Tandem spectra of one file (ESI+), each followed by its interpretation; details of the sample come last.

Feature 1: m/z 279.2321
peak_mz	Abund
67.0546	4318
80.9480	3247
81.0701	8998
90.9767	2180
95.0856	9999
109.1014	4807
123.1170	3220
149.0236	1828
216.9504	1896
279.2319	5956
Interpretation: Ion formula C18H31O2+; adduct and structure open. Likely class: Fatty Acyls. Estimated probability 1.00. tR 285 s.
Annotated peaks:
279.2319 = C18H31O2+ (precursor)
123.1170 = C9H15+
109.1014 = C8H13+
95.0856 = C7H11+
81.0701 = C6H9+
67.0546 = C5H7+

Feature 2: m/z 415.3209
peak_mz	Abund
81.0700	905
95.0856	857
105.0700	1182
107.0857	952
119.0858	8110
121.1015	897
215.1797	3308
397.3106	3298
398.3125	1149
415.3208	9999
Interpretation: Ion formula C27H43O3+; adduct and structure open. Estimated probability 1.00. tR 299 s.
Annotated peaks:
415.3208 = C27H43O3+ (precursor)
397.3106 = C27H41O2+ loss of H2O
215.1797 = C16H23+
121.1015 = C9H13+
119.0858 = C9H11+
107.0857 = C8H11+
105.0700 = C8H9+
95.0856 = C7H11+
81.0700 = C6H9+

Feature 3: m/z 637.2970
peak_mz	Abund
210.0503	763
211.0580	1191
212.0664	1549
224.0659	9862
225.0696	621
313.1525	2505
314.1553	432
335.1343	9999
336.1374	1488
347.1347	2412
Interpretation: No annotation. tR 270 s.

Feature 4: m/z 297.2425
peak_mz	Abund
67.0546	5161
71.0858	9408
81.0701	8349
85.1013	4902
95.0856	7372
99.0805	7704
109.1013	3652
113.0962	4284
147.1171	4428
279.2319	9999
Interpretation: Ion formula C18H33O3+; adduct and structure open. Estimated probability 1.00. tR 287 s.
Annotated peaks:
279.2319 = C18H31O2+ loss of H2O
147.1171 = C11H15+
113.0962 = C7H13O+
109.1013 = C8H13+
99.0805 = C6H11O+
95.0856 = C7H11+
85.1013 = C6H13+
81.0701 = C6H9+
71.0858 = C5H11+
67.0546 = C5H7+

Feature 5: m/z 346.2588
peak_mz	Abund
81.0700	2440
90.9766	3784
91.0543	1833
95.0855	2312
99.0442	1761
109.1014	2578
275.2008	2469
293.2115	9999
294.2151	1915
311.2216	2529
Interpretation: Ion C18H36NO5+, likely [M+NH4]+ of C18H32O5; structure open. Estimated probability 0.91. tR 272 s.
Annotated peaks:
311.2216 = C18H31O4+ loss of H2O + NH3
293.2115 = C18H29O3+ loss of 2 H2O + NH3
275.2008 = C18H27O2+ loss of H9NO3
109.1014 = C8H13+
99.0442 = C5H7O2+
95.0855 = C7H11+
91.0543 = C7H7+
81.0700 = C6H9+

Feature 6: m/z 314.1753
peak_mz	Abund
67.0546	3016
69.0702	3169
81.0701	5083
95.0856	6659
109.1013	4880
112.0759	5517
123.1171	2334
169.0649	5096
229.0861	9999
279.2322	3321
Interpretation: Ion formula C19H24NO3+; adduct and structure open. Estimated probability 1.00. tR 266 s.
Annotated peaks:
229.0861 = C14H13O3+ loss of C5H11N
169.0649 = C12H9O+
123.1171 = C9H15+
112.0759 = C6H10NO+
109.1013 = C8H13+
95.0856 = C7H11+
81.0701 = C6H9+
69.0702 = C5H9+
67.0546 = C5H7+

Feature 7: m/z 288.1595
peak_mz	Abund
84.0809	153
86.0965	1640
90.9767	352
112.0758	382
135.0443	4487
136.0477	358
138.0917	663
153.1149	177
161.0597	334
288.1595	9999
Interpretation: Level 2: Piperanine | C17H21NO3 | [M+H]+ | O=C(C=CCCc1ccc2c(c1)OCO2)N1CCCCC1. Compound class: Organoheterocyclic compounds / Benzodioxoles. tR 274 s.
Annotated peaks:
288.1595 = C17H22NO3+ (precursor)
161.0597 = C10H9O2+
138.0917 = C8H12NO+
135.0443 = C8H7O2+ methylenedioxybenzyl or methoxybenzoyl
112.0758 = C6H10NO+
86.0965 = C5H12N+
84.0809 = C5H10N+ tetrahydropyridinium (piperidine type)

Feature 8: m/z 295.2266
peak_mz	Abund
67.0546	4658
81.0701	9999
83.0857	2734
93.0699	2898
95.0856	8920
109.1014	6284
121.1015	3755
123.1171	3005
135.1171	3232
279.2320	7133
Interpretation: Ion formula C18H31O3+; adduct and structure open. Estimated probability 1.00. tR 276 s.
Annotated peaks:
135.1171 = C10H15+
123.1171 = C9H15+
121.1015 = C9H13+
109.1014 = C8H13+
95.0856 = C7H11+
93.0699 = C7H9+
83.0857 = C6H11+
81.0701 = C6H9+
67.0546 = C5H7+

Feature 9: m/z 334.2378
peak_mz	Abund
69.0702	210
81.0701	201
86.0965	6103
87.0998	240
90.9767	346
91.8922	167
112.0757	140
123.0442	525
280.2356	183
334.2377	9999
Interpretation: Ion C20H32NO3+, likely [M+H]+ of C20H31NO3; structure open. Likely class: Piperidines. Estimated probability 0.93. tR 285 s.
Annotated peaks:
334.2377 = C20H32NO3+ (precursor)
123.0442 = C7H7O2+
86.0965 = C5H12N+
Ranked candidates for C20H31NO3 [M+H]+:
O=C(CCCCCCCCc1ccc(O)c(O)c1)N1CCCCC1 (in silico), p=22%
other, p=78%

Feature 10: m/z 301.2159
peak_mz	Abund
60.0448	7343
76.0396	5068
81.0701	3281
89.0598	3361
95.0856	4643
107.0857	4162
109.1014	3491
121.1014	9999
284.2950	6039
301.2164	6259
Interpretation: Ion formula C20H29O2+; adduct and structure open. Estimated probability 0.99. tR 297 s.
Annotated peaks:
301.2164 = C20H29O2+ (precursor)
121.1014 = C9H13+
109.1014 = C8H13+
107.0857 = C8H11+
95.0856 = C7H11+
81.0701 = C6H9+

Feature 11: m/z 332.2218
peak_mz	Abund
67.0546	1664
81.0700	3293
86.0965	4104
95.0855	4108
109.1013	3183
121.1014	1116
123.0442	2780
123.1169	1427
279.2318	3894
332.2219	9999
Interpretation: Ion formula C20H30NO3+; adduct and structure open. Estimated probability 0.99. tR 277 s.
Annotated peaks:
332.2219 = C20H30NO3+ (precursor)
123.1169 = C9H15+
123.0442 = C7H7O2+
121.1014 = C9H13+
109.1013 = C8H13+
95.0855 = C7H11+
86.0965 = C5H12N+
81.0700 = C6H9+
67.0546 = C5H7+

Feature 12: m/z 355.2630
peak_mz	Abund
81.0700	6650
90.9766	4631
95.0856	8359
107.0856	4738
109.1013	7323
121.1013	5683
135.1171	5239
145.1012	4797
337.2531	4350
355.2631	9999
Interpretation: Ion formula C24H35O2+; adduct and structure open. Likely class: Steroids and steroid derivatives. Possibly formed in the source. Estimated probability 1.00. tR 301 s.
Annotated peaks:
355.2631 = C24H35O2+ (precursor)
337.2531 = C24H33O+ loss of H2O
145.1012 = C11H13+
135.1171 = C10H15+
121.1013 = C9H13+
109.1013 = C8H13+
107.0856 = C8H11+
95.0856 = C7H11+
81.0700 = C6H9+

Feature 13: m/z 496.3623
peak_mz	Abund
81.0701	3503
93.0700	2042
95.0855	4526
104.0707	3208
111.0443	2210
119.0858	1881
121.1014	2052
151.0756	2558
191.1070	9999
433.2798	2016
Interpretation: Ion formula C28H50NO6+; adduct and structure open. Estimated probability 0.98. tR 297 s.
Annotated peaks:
191.1070 = C12H15O2+
151.0756 = C9H11O2+
121.1014 = C9H13+
119.0858 = C9H11+
111.0443 = C6H7O2+
95.0855 = C7H11+
93.0700 = C7H9+
81.0701 = C6H9+

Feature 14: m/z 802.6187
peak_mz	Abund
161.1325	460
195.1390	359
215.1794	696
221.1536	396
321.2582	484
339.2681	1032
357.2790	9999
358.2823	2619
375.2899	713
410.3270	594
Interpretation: Ion formula C48H84NO8+; adduct and structure open. This ion alone may not settle the call. Estimated probability 0.95. tR 299 s.
Annotated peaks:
410.3270 = C24H44NO4+
375.2899 = C24H39O3+
357.2790 = C24H37O2+
339.2681 = C24H35O+
321.2582 = C24H33+
215.1794 = C16H23+
161.1325 = C12H17+

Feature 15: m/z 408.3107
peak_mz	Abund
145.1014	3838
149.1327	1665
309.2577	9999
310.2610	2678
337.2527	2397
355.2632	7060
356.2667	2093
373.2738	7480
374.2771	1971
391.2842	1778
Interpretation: C24H38O4, [M+NH4]+: 12-Ketolithocholic acid or an isomer (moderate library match). CC(CCC(=O)O)C1CCC2C3CCC4CC(O)CCC4(C)C3CC(=O)C12C. Class: Lipids and lipid-like molecules > Steroids and steroid derivatives. tR 282 s.
Annotated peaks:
391.2842 = C24H39O4+ loss of NH3
373.2738 = C24H37O3+ loss of H2O + NH3
355.2632 = C24H35O2+ loss of 2 H2O + NH3
337.2527 = C24H33O+ loss of H9NO3
309.2577 = C23H33+ loss of CH9NO4
149.1327 = C11H17+
145.1014 = C11H13+

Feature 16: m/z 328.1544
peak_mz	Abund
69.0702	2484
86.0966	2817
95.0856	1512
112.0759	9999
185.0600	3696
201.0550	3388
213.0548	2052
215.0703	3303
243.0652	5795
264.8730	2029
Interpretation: Ion C19H22NO4+, likely [M+H]+ of C19H21NO4; structure open. Likely class: Benzodioxoles. Estimated probability 0.95. tR 273 s.
Annotated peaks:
243.0652 = C14H11O4+ loss of C5H11N
215.0703 = C13H11O3+
213.0548 = C13H9O3+
201.0550 = C12H9O3+
185.0600 = C12H9O2+
112.0759 = C6H10NO+
95.0856 = C7H11+
86.0966 = C5H12N+
69.0702 = C5H9+

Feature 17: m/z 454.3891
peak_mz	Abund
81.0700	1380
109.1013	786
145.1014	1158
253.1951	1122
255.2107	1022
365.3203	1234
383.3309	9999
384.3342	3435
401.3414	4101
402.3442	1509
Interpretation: [M+NH4]+ of C27H48O4: 5beta-cholestane-3alpha,7alpha,12alpha,26-tetrol, CC(CO)CCCC(C)C1CCC2C3C(O)CC4CC(O)CCC4(C)C3CC(O)C12C, or an isomer much like it. Likely class: Steroids and steroid derivatives. Estimated probability 0.92. tR 307 s.
Annotated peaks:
401.3414 = C27H45O2+ loss of 2 H2O + NH3
383.3309 = C27H43O+ loss of H9NO3
365.3203 = C27H41+ loss of H11NO4
145.1014 = C11H13+
109.1013 = C8H13+
81.0700 = C6H9+
Ranked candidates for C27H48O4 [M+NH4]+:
5beta-cholestane-3alpha,7alpha,12alpha,26-tetrol, CC(CO)CCCC(C)C1CCC2C3C(O)CC4CC(O)CCC4(C)C3CC(O)C12C, p=42%
5beta-Cholestane-3alpha,7alpha,12alpha,23-tetrol, CC(C)CC(O)CC(C)C1CCC2C3C(O)CC4CC(O)CCC4(C)C3CC(O)C12C, p=5%
Cholestane-3,7,12,25-tetrol, CC(CCCC(C)(C)O)C1CCC2C3C(O)CC4CC(O)CCC4(C)C3CC(O)C12C, p=4%
5alpha-Cholestane-3alpha,7alpha,16alpha,26-tetrol, CC(CO)CCCC(C)C1C(O)CC2C3C(O)CC4CC(O)CCC4(C)C3CCC21C, p=4%
5beta-cholestane-3alpha,7alpha,12alpha,24-tetrol, CC(C)C(O)CCC(C)C1CCC2C3C(O)CC4CC(O)CCC4(C)C3CC(O)C12C, p=3%
other, p=42%

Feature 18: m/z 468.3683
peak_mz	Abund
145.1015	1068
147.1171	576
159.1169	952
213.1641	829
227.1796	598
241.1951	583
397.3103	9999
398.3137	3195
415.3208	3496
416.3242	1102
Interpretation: C27H46O5, seen as [M+NH4]+. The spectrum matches trihydroxycholestanoic acid, CC(CCCC(C)C1CCC2C3C(O)CC4CC(O)CCC4(C)C3CC(O)C12C)C(=O)O (MSI level 2). Belongs to Steroids and steroid derivatives. tR 299 s.
Annotated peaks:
415.3208 = C27H43O3+ loss of 2 H2O + NH3
397.3103 = C27H41O2+ loss of H9NO3
241.1951 = C18H25+
227.1796 = C17H23+
213.1641 = C16H21+
159.1169 = C12H15+
147.1171 = C11H15+
145.1015 = C11H13+

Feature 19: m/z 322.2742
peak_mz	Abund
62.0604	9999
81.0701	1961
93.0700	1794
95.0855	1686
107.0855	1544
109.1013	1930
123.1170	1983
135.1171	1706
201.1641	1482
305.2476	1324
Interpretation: [M+H]+ of NAE 18:3, C20H35NO2 (rule-based lipid annotation). tR 286 s.
Annotated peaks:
305.2476 = C20H33O2+ loss of NH3
135.1171 = C10H15+
123.1170 = C9H15+
109.1013 = C8H13+
107.0855 = C8H11+
95.0855 = C7H11+
93.0700 = C7H9+
81.0701 = C6H9+
62.0604 = C2H8NO+

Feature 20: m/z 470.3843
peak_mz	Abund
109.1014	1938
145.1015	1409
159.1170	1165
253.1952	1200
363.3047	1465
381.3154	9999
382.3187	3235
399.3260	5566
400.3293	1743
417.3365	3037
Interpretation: Ion C27H52NO5+, likely [M+NH4]+ of C27H48O5; structure open. Likely class: Steroids and steroid derivatives. Estimated probability 0.99. tR 263 s.
Annotated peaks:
417.3365 = C27H45O3+ loss of 2 H2O + NH3
399.3260 = C27H43O2+ loss of H9NO3
381.3154 = C27H41O+ loss of H11NO4
253.1952 = C19H25+
159.1170 = C12H15+
145.1015 = C11H13+
109.1014 = C8H13+
Ranked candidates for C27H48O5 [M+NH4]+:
5beta-Bufol, CC(CCCC(C)(O)CO)C1CCC2C3C(O)CC4CC(O)CCC4(C)C3CC(O)C12C, p=14%
5b-Cholestane-3a,7a,12a,24,25-pentol, CC(CCC(O)C(C)(C)O)C1CCC2C3C(O)CC4CC(O)CCC4(C)C3CC(O)C12C, p=8%
5b-Cholestane-3a,7a,12a,23R,25-pentol, CC(CC(O)CC(C)(C)O)C1CCC2C3C(O)CC4CC(O)CCC4(C)C3CC(O)C12C, p=5%
5beta-cholestane-3alpha,7alpha,12alpha,24,26-pentol, CC(CO)C(O)CCC(C)C1CCC2C3C(O)CC4CC(O)CCC4(C)C3CC(O)C12C, p=4%
other, p=69%

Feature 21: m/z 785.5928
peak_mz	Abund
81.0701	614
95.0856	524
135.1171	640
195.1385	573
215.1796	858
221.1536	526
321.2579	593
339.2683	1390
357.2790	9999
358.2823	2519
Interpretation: Ion formula C48H81O8+; adduct and structure open. Likely class: Steroids and steroid derivatives. Estimated probability 1.00. tR 298 s.
Annotated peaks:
357.2790 = C24H37O2+
339.2683 = C24H35O+
321.2579 = C24H33+
221.1536 = C14H21O2+
215.1796 = C16H23+
195.1385 = C12H19O2+
135.1171 = C10H15+
95.0856 = C7H11+
81.0701 = C6H9+
Ranked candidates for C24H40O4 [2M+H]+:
Deoxycholic acid, CC(CCC(=O)O)C1CCC2C3CCC4CC(O)CCC4(C)C3CC(O)C12C, p=30%
ChenoDeoxyCholic acid, CC(CCC(=O)O)C1CCC2C3C(O)CC4CC(O)CCC4(C)C3CCC12C, p=13%
Hyodeoxycholic acid, CC(CCC(=O)O)C1CCC2C3CC(O)C4CC(O)CCC4(C)C3CCC12C, p=5%
CC(CCC(=O)O)C1CCC2C3CCC4CC(O)CCC4(C)C3C(O)CC12C, p=4%
1beta,3alpha-Dihydroxy-5beta-cholan-24-oic Acid, CC(CCC(=O)O)C1CCC2C3CCC4CC(O)CC(O)C4(C)C3CCC12C, p=3%
other, p=45%

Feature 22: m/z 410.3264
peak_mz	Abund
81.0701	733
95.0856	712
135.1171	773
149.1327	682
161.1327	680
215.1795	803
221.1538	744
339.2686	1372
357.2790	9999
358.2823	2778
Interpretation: C24H40O4, seen as [M+NH4]+. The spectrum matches Deoxycholic acid, CC(CCC(=O)O)C1CCC2C3CCC4CC(O)CCC4(C)C3CC(O)C12C (MSI level 2). Could also be ChenoDeoxyCholic acid (CC(CCC(=O)O)C1CCC2C3C(O)CC4CC(O)CCC4(C)C3CCC12C). Class: Steroids and steroid derivatives. tR 298 s.
Annotated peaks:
357.2790 = C24H37O2+ loss of 2 H2O + NH3
339.2686 = C24H35O+ loss of H9NO3
221.1538 = C14H21O2+
215.1795 = C16H23+
161.1327 = C12H17+
149.1327 = C11H17+
135.1171 = C10H15+
95.0856 = C7H11+
81.0701 = C6H9+

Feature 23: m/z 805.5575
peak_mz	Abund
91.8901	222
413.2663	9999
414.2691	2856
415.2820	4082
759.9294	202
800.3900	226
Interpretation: Unknown. tR 301 s.

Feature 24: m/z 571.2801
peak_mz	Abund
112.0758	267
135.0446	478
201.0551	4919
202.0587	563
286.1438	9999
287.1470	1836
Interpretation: Ion formula C34H39N2O6+; adduct and structure open. Likely class: Benzodioxoles. Estimated probability 1.00. tR 279 s.
Annotated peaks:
286.1438 = C17H20NO3+
201.0551 = C12H9O3+
135.0446 = C8H7O2+

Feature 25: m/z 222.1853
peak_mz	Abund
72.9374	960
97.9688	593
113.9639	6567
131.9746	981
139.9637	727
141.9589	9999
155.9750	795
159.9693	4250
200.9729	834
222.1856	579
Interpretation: Not annotated. tR 305 s.

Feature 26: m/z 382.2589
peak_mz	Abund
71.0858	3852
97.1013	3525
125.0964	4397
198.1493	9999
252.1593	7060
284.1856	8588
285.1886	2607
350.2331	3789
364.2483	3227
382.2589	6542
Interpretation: Ion C21H36NO5+, likely [M+H]+ of C21H35NO5; structure open. Estimated probability 0.82. tR 289 s.
Annotated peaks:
382.2589 = C21H36NO5+ (precursor)
364.2483 = C21H34NO4+ loss of H2O
350.2331 = C20H32NO4+ loss of CH4O
284.1856 = C15H26NO4+ loss of C6H10O
252.1593 = C14H22NO3+
198.1493 = C11H20NO2+
125.0964 = C8H13O+
97.1013 = C7H13+
71.0858 = C5H11+

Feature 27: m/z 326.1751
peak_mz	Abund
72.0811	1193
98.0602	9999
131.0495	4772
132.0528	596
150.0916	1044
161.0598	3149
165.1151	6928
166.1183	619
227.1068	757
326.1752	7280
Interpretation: Ion formula C20H24NO3+; adduct and structure open. Likely class: Benzodioxoles. Estimated probability 1.00. tR 305 s.
Annotated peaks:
326.1752 = C20H24NO3+ (precursor)
227.1068 = C15H15O2+ loss of C5H9NO
165.1151 = C10H15NO+•
161.0598 = C10H9O2+
150.0916 = C9H12NO+
131.0495 = C9H7O+
98.0602 = C5H8NO+
72.0811 = C4H10N+

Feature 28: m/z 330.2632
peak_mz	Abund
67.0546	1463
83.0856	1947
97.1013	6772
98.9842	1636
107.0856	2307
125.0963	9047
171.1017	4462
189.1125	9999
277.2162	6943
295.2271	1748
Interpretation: Ion C18H36NO4+, likely [M+NH4]+ of C18H32O4; structure open. Likely class: Fatty Acyls. Estimated probability 0.98. tR 279 s.
Annotated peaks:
295.2271 = C18H31O3+ loss of H2O + NH3
277.2162 = C18H29O2+ loss of 2 H2O + NH3
189.1125 = C9H17O4+
171.1017 = C9H15O3+
125.0963 = C8H13O+
107.0856 = C8H11+
97.1013 = C7H13+
83.0856 = C6H11+
67.0546 = C5H7+

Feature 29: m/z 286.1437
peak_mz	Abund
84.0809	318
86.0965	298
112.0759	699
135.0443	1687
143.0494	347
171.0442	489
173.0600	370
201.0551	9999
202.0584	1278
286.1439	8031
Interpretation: [M+H]+ of Piperine (C17H19NO3); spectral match. O=C(C=CC=Cc1ccc2c(c1)OCO2)N1CCCCC1. Class: Alkaloids and derivatives. tR 279 s.
Annotated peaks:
286.1439 = C17H20NO3+ (precursor)
201.0551 = C12H9O3+ loss of C5H11N
173.0600 = C11H9O2+
171.0442 = C11H7O2+
143.0494 = C10H7O+
135.0443 = C8H7O2+
112.0759 = C6H10NO+
86.0965 = C5H12N+
84.0809 = C5H10N+ tetrahydropyridinium (piperidine type)

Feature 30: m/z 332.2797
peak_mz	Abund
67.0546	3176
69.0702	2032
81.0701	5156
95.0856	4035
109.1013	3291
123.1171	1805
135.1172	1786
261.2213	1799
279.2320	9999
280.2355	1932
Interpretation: Ion C18H38NO4+, likely [M+NH4]+ of C18H34O4; structure open. Estimated probability 0.96. tR 291 s.
Annotated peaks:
279.2320 = C18H31O2+ loss of 2 H2O + NH3
261.2213 = C18H29O+ loss of H9NO3
135.1172 = C10H15+
123.1171 = C9H15+
109.1013 = C8H13+
95.0856 = C7H11+
81.0701 = C6H9+
69.0702 = C5H9+
67.0546 = C5H7+

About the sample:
Source: Homo sapiens
Acquired on: Q Exactive
Preparation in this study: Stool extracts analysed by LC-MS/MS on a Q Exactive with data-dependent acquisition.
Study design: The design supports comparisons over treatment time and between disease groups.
Time: week 14
Clinical group: ulcerative colitis
Material: feces
Data set: Untargeted Metabolomics Samples UCSD
Keywords: untargeted metabolomics, LCMS
